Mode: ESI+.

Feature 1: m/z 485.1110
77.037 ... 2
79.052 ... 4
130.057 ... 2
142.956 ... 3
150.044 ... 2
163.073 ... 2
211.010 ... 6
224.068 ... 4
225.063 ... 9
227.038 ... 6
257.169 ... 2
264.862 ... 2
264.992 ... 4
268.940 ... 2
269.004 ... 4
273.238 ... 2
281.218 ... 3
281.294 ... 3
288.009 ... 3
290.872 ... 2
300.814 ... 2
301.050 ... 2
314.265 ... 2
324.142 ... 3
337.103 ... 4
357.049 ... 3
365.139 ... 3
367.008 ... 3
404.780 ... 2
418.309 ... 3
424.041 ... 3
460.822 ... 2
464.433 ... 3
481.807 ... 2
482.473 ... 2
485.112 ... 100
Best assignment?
The ion is C23H21F3N2NaO3S+. Another ion of the same compound would help confirm this. Observed at 6.9 min.
Peaks: m/z 485.112 precursor; m/z 367.008 C17H8F2NNaO3S+•; m/z 365.139 C20H21FNNaO3+•; m/z 227.038 C11H6F2N2Na+

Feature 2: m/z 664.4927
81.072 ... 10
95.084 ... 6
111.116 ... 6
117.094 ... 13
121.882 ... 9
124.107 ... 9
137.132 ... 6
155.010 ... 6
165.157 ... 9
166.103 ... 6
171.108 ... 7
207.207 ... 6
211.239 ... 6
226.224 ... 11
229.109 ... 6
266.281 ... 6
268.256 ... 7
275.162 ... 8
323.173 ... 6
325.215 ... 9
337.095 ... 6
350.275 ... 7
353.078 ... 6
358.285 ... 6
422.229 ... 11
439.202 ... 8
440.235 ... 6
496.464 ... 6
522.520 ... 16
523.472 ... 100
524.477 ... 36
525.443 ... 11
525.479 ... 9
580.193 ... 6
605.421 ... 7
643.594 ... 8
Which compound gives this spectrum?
Fragments are those of a phosphatidylethanolamine. Mass fits PE 30:0, C35H70NO8P, as [M+H]+. Observed at 7.6 min.
Peaks: m/z 525.443 C32H62O3P+; m/z 523.472 C33H63O4+; m/z 422.229 C19H37NO7P+; m/z 275.162 C17H23O3+; m/z 155.010 C3H8O5P+; m/z 137.132 C10H17+; m/z 111.116 C8H15+; m/z 95.084 C7H11+

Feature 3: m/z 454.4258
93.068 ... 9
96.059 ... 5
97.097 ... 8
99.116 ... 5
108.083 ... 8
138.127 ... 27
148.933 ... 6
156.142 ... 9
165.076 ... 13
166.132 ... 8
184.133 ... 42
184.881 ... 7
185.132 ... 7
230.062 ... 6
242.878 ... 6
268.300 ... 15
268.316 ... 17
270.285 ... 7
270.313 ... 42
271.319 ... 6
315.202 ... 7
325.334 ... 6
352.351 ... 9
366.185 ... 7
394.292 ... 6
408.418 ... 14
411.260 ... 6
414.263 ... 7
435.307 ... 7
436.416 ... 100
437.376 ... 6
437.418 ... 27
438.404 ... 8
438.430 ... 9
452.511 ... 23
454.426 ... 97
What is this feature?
The ion is C28H56NO3+. Observed at 8.3 min.
Peaks: m/z 454.426 precursor; m/z 436.416 C28H54NO2+; m/z 408.418 C27H54NO+; m/z 268.300 C18H38N+; m/z 185.132 C14H17+; m/z 184.133 C10H18NO2+; m/z 138.127 C9H16N+; m/z 99.116 C7H15+

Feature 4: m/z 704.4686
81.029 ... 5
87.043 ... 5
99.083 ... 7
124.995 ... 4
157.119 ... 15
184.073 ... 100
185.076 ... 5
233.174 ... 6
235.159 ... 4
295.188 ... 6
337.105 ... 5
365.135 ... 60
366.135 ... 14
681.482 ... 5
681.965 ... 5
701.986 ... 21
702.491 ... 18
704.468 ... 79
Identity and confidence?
Level 3: PC O-32:8 | C40H66NO7P | [M+H]+. Observed at 9.0 min.
Peaks: m/z 704.468 precursor; m/z 366.135 C22H23O3P+•; m/z 233.174 C12H25O4+; m/z 184.073 C5H15NO4P+

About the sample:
Instrument: maXis
Run type: blank
Dataset: Danone fermentation study
Keywords: fecal, fermentation, fermented foods
